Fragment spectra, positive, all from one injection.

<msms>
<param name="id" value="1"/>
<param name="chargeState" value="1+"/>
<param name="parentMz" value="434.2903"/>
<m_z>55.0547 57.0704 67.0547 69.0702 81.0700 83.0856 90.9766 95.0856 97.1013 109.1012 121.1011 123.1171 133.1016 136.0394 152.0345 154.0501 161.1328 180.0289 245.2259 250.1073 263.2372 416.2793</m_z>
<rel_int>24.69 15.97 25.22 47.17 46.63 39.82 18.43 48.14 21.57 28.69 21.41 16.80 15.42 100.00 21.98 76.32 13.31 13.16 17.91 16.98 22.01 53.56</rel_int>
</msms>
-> Peaks explained: 154.0501 C7H8NO3+, 136.0394 C7H6NO2+. Composition C25H40NO5+; not identified further. Class: Benzene and substituted derivatives. Estimated probability 1.00. RT = 389 s

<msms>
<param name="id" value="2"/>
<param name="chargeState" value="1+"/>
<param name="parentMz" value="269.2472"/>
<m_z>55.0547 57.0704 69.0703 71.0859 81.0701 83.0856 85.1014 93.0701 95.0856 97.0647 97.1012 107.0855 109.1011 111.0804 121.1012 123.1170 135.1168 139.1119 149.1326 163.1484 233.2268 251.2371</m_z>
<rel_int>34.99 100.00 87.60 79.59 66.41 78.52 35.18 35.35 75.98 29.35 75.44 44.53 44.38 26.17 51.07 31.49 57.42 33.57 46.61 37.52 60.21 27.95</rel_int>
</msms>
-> Peaks explained: 97.1012 C7H13+, 95.0856 C7H11+, 83.0856 C6H11+, 71.0859 C5H11+, 69.0703 C5H9+, 57.0704 C4H9+. Composition C17H33O2+; not identified further. Class: Fatty Acyls. Estimated probability 1.00. RT = 390 s.
Ranked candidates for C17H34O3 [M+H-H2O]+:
- 0.07 methyl 7-hydroxyhexadecanoate, CCCCCCCCCC(O)CCCCCC(=O)OC
- 0.07 methyl 10-hydroxyhexadecanoate, CCCCCCC(O)CCCCCCCCC(=O)OC
- 0.06 methyl 8-hydroxyhexadecanoate, CCCCCCCCC(O)CCCCCCC(=O)OC
- 0.05 methyl 6-hydroxyhexadecanoate, CCCCCCCCCCC(O)CCCCC(=O)OC
- 0.03 methyl 9-hydroxyhexadecanoate, CCCCCCCC(O)CCCCCCCC(=O)OC
- 0.72 none of these

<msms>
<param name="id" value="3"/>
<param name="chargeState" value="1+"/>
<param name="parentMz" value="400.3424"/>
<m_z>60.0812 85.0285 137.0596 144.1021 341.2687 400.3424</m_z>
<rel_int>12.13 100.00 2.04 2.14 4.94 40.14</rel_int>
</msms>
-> Assigned ions: 341.2687 C20H37O4+, 85.0285 C4H5O2+, 60.0812 C3H10N+. Composition C23H46NO4+; not identified further. Class: Fatty Acyls. Estimated probability 1.00. RT = 393 s

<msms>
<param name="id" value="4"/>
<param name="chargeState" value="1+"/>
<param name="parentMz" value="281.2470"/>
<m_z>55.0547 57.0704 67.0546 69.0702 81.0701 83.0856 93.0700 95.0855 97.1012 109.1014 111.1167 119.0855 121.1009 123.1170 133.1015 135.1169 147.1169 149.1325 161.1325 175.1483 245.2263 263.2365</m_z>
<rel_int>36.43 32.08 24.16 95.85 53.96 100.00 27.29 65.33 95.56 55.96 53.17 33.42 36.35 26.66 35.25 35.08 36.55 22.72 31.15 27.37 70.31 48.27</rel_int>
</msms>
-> Composition C18H33O2+; not identified further. Class: Fatty Acyls. Estimated probability 1.00. RT = 393 s

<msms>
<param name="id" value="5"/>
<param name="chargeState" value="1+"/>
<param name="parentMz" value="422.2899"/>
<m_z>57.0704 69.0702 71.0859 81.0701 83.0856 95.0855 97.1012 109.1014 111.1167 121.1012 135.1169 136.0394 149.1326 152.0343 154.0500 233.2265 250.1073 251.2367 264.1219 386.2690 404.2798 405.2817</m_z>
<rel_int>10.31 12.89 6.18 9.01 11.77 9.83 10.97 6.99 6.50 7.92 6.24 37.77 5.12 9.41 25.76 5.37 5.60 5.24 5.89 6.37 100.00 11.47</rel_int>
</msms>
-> Fragments: 404.2798 C24H38NO4+, 154.0500 C7H8NO3+, 136.0394 C7H6NO2+. Ion C24H40NO5+, likely [M+H]+ of C24H39NO5; structure open. Class: Benzene and substituted derivatives. Estimated probability 0.99. RT = 393 s

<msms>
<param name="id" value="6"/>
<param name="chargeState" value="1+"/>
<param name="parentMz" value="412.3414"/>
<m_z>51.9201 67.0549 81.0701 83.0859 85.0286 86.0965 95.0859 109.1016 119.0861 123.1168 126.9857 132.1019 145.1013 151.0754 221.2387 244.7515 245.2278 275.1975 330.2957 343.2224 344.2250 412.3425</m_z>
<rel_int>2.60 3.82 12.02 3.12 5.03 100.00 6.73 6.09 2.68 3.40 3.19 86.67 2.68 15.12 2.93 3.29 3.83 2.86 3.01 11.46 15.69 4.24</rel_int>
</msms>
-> Assigned ions: 151.0754 C9H11O2+, 132.1019 C6H14NO2+, 86.0965 C5H12N+. Composition C24H46NO4+; not identified further. Class: Carboxylic acids and derivatives. Estimated probability 1.00. RT = 396 s

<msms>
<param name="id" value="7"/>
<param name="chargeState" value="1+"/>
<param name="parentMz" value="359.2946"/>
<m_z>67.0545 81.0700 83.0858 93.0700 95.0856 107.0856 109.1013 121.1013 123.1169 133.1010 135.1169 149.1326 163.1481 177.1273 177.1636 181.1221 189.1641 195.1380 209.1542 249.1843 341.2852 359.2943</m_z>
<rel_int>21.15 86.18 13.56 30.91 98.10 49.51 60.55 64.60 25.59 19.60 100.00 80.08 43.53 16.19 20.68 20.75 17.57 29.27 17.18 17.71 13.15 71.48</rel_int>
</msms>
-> Fragment formulas: 135.1169 C10H15+, 95.0856 C7H11+. Neutral formula C24H40O3 ([M+H-H2O]+); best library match Lithocholic acid, SMILES CC(CCC(=O)O)C1CCC2C3CCC4CC(O)CCC4(C)C3CCC12C. Class: Lipids and lipid-like molecules > Steroids and steroid derivatives. RT = 398 s

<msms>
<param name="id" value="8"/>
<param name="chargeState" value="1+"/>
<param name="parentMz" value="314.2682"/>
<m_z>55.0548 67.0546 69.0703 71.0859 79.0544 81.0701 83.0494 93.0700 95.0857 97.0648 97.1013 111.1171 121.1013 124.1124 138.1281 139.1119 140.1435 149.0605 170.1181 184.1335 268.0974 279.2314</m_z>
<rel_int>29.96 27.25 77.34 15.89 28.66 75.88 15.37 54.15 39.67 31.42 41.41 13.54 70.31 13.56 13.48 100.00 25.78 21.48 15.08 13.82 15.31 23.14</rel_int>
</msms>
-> Peaks explained: 139.1119 C9H15O+, 81.0701 C6H9+, 69.0703 C5H9+. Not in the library, but it fragments like Dibutyl sebacate (CCCCOC(=O)CCCCCCCCC(=O)OCCCC) offset by -0.9840 = +HN -O. (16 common, 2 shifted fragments) That gives C18H35NO3 ([M+H]+). Reads as O replaced by NH (such as acid to amide). The link is tentative. RT = 399 s

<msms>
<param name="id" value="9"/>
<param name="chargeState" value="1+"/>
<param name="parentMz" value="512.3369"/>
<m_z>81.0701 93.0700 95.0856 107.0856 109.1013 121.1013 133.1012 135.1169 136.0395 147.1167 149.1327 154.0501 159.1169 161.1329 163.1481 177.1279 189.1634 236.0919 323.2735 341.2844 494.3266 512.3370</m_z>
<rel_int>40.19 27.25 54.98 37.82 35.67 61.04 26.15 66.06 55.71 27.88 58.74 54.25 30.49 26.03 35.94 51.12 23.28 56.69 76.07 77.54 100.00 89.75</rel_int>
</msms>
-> Main product ions: 494.3266 C31H44NO4+, 341.2844 C24H37O+, 323.2735 C24H35+, 149.1327 C11H17+, 135.1169 C10H15+, 121.1013 C9H13+. Composition C31H46NO5+; not identified further. Class: Steroids and steroid derivatives. Estimated probability 0.98. RT = 399 s

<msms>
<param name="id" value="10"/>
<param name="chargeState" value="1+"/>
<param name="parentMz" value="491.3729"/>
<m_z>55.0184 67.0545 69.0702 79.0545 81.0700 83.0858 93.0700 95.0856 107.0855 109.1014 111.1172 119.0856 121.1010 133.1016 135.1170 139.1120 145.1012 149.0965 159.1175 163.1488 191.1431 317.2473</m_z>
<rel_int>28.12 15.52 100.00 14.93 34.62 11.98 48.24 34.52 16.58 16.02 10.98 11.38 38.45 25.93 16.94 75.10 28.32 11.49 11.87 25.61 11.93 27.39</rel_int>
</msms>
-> Assigned ions: 139.1120 C9H15O+, 93.0700 C7H9+, 69.0702 C5H9+. Composition C30H51O5+; not identified further. Estimated probability 1.00. RT = 401 s

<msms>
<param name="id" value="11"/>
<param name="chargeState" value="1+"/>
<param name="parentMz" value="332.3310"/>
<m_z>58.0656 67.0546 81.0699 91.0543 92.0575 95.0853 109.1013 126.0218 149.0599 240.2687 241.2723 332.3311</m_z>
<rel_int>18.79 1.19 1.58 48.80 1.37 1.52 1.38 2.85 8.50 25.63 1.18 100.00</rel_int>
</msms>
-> Assigned ions: 240.2687 C16H34N+, 91.0543 C7H7+. Composition C23H42N+; not identified further. Class: Benzene and substituted derivatives. Estimated probability 1.00. RT = 401 s

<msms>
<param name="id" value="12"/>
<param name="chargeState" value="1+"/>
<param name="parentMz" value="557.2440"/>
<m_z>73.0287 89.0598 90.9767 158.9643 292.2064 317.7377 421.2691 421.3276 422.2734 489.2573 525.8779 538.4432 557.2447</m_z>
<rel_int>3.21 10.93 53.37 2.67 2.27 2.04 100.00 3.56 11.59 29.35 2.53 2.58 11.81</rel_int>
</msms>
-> Unassigned. RT = 401 s

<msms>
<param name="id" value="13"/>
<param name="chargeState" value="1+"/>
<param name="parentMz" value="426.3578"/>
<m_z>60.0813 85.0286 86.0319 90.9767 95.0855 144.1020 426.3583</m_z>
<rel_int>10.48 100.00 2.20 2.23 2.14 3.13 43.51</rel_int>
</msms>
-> Fragment formulas: 85.0286 C4H5O2+, 60.0813 C3H10N+. Composition C25H48NO4+; not identified further. Class: Fatty Acyls. Estimated probability 1.00. RT = 402 s

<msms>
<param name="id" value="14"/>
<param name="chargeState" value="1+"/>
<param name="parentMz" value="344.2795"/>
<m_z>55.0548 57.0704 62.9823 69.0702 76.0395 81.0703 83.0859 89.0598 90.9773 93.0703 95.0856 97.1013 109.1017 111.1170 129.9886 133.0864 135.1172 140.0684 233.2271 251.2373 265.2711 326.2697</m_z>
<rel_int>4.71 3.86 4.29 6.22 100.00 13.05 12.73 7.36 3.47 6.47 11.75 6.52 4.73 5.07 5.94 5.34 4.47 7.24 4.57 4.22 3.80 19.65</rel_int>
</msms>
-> Assigned ions: 326.2697 C19H36NO3+, 97.1013 C7H13+, 95.0856 C7H11+, 83.0859 C6H11+, 81.0703 C6H9+, 76.0395 C2H6NO2+. Composition C19H38NO4+; not identified further. Class: Carboxylic acids and derivatives. Estimated probability 1.00. RT = 402 s

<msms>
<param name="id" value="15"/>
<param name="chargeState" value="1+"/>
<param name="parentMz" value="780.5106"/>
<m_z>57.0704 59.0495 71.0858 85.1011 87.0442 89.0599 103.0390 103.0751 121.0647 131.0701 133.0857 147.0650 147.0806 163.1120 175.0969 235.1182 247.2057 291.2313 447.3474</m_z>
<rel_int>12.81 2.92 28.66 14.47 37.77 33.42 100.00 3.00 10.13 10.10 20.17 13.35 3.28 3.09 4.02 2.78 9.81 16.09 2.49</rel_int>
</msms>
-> Assigned ions: 103.0390 C4H7O3+, 89.0599 C4H9O2+, 87.0442 C4H7O2+. Ion C39H74NO14+, likely [M+NH4]+ of C39H70O14; structure open. Class: Phenol ethers. Estimated probability 0.99. RT = 403 s.
Ranked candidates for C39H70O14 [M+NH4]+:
- 0.43 CCCCCCCCCc1ccc(OCCOCCOCCOCCOCCOCCOCCOCCOCCOCCOCCOCC(=O)O)cc1
- 0.06 CCC(C)CCC(CC)c1ccc(OCCOCCOCCOCCOCCOCCOCCOCCOCCOCCOCCOCC(=O)O)cc1
- 0.51 none of these

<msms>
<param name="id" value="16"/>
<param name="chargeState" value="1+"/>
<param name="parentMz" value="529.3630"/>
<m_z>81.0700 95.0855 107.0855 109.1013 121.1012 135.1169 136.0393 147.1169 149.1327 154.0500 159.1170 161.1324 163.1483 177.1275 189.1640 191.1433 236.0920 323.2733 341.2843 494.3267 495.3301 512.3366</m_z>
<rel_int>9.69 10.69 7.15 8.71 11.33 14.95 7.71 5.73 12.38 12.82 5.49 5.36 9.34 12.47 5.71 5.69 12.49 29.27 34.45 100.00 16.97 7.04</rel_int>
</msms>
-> Fragments: 494.3267 C31H44NO4+, 341.2843 C24H37O+. Ion C31H49N2O5+, likely [M+NH4]+ of C31H45NO5; structure open. Class: Steroids and steroid derivatives. Estimated probability 0.92. RT = 405 s.
Ranked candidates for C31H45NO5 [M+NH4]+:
- 0.15 CC(CCC(=O)Nc1ccc(O)c(C(=O)O)c1)C1CCC2C3CCC4CC(O)CCC4(C)C3CCC12C (in silico)
- 0.06 CC(CCC(=O)Nc1ccc(O)c(C(=O)O)c1)C1CCC2C3C(O)CC4CCCCC4(C)C3CCC12C
- 0.79 none of these

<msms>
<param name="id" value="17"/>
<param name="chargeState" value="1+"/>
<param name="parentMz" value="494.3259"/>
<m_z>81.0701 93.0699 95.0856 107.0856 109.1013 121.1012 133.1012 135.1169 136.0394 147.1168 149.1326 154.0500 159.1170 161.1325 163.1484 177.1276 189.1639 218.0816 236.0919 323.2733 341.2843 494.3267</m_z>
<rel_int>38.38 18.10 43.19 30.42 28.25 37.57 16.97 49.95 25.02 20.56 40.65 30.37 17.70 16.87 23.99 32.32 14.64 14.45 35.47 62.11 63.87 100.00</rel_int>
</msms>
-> Peaks explained: 341.2843 C24H37O+, 323.2733 C24H35+. Level 3: related to the [M+H]+ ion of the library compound, CC(CCC(=O)O)C1CCC2C3CCC4CC(Nc5cc(C(=O)O)ccc5O)CCC4(C)C3CCC12C, with -H2O (-18.0106 Da). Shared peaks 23, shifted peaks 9. That gives C31H44NO4+. The link is tentative. Co-elutes with scan 16, which gives this ion as a fragment: possibly formed in the source. RT = 405 s

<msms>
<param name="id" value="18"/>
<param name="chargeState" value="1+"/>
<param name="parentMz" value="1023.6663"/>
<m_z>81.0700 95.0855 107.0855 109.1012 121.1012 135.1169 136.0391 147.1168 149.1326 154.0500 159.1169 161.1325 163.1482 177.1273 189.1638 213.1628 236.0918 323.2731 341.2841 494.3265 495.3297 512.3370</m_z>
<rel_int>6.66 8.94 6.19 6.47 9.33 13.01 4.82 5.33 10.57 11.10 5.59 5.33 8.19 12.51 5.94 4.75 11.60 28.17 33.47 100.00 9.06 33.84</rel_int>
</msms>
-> Peaks explained: 512.3370 C31H46NO5+, 494.3265 C31H44NO4+, 341.2841 C24H37O+, 323.2731 C24H35+, 177.1273 C12H17O+, 135.1169 C10H15+. Composition C62H91N2O10+; not identified further. Class: Steroids and steroid derivatives. Estimated probability 0.93. RT = 405 s

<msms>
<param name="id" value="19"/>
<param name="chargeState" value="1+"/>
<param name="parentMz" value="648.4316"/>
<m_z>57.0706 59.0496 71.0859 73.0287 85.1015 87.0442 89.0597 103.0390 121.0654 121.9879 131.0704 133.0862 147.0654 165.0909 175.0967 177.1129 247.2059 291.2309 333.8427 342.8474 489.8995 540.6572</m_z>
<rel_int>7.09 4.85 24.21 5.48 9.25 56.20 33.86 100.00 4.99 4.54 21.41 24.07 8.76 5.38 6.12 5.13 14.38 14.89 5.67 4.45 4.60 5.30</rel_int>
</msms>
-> Fragment formulas: 133.0862 C6H13O3+, 131.0704 C6H11O3+, 103.0390 C4H7O3+, 89.0597 C4H9O2+, 87.0442 C4H7O2+, 71.0859 C5H11+. Ion C33H62NO11+, likely [M+NH4]+ of C33H58O11; structure open. Class: Phenol ethers. Estimated probability 0.97. RT = 407 s.
Ranked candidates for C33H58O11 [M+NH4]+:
- 0.11 CCCCCCCCCc1ccc(OCCOCCOCCOCCOCCOCCOCCOCCOCC(=O)O)cc1 (in silico)
- 0.05 CCC(C)CCC(CC)c1ccc(OCCOCCOCCOCCOCCOCCOCCOCCOCC(=O)O)cc1
- 0.84 none of these

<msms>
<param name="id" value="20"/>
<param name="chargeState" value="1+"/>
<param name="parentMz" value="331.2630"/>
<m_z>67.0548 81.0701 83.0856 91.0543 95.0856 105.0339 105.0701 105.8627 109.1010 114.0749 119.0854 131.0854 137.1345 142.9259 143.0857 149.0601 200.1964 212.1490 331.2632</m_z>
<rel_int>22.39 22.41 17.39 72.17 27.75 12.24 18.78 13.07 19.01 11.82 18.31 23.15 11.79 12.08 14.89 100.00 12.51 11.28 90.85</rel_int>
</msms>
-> Peaks explained: 149.0601 C9H9O2+, 95.0856 C7H11+, 91.0543 C7H7+. Composition C22H35O2+; not identified further. Estimated probability 0.98. RT = 408 s

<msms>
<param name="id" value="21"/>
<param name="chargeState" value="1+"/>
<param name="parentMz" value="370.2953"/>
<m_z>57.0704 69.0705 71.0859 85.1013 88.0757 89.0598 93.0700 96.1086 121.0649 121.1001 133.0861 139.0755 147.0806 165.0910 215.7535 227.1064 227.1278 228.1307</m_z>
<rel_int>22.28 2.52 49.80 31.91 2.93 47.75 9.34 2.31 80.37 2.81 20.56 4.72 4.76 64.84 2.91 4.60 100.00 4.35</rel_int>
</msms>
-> Fragment formulas: 227.1278 C12H19O4+, 165.0910 C10H13O2+, 121.0649 C8H9O+, 71.0859 C5H11+. Ion C21H40NO4+, likely [M+NH4]+ of C21H36O4; structure open. Class: Phenol ethers. Estimated probability 0.96. RT = 408 s.
Ranked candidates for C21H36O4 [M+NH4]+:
- 0.29 CCCCCCC(C)(C)c1ccc(OCCOCCOCCO)cc1
- 0.71 none of these

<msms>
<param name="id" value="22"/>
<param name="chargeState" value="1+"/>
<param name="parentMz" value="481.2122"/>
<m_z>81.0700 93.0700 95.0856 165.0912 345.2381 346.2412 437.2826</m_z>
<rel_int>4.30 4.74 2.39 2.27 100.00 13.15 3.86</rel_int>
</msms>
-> No annotation. RT = 410 s

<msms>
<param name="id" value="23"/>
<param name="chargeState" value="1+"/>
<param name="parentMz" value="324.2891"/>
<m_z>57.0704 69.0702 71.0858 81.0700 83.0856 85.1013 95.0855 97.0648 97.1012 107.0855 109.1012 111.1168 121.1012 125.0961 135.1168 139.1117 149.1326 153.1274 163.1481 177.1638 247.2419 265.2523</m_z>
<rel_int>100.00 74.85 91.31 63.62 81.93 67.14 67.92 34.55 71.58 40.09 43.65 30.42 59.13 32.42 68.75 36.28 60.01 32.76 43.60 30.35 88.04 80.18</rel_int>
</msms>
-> Assigned ions: 247.2419 C18H31+, 71.0858 C5H11+, 57.0704 C4H9+. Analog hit: FA 18:1 amide | [M+H]+ | delta +42.0106 | +C2H2O. (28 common, 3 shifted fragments) Likely C20H37NO2, observed as [M+H]+. Likely change: an acetyl group added. Treat the relationship as a lead only. RT = 410 s

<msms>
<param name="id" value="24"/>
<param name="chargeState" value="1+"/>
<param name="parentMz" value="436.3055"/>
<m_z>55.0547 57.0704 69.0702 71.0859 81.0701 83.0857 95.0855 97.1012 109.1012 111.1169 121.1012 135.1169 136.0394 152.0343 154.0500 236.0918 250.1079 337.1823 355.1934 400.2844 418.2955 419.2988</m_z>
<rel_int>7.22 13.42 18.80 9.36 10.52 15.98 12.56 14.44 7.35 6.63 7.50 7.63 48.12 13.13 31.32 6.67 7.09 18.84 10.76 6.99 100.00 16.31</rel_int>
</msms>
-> Assigned ions: 418.2955 C25H40NO4+, 154.0500 C7H8NO3+, 136.0394 C7H6NO2+, 69.0702 C5H9+. Composition C25H42NO5+; not identified further. Class: Benzene and substituted derivatives. Estimated probability 1.00. RT = 410 s

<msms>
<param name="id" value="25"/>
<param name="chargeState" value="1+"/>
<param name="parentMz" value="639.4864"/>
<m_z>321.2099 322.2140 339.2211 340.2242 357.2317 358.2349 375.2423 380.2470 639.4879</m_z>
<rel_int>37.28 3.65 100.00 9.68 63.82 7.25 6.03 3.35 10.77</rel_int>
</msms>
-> No confident match or formula. RT = 411 s

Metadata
Source: Homo sapiens
MS platform: Q Exactive
Preparation in this study: Stool (about 30 mg) extracted; C18 reversed-phase LC-MS/MS, positive mode, Q Exactive; 5 µL injection.
Method: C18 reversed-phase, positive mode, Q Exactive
Clinical group: inflammatory bowel disease
Material: feces
Dataset: SEED - Hyperbaric
Repository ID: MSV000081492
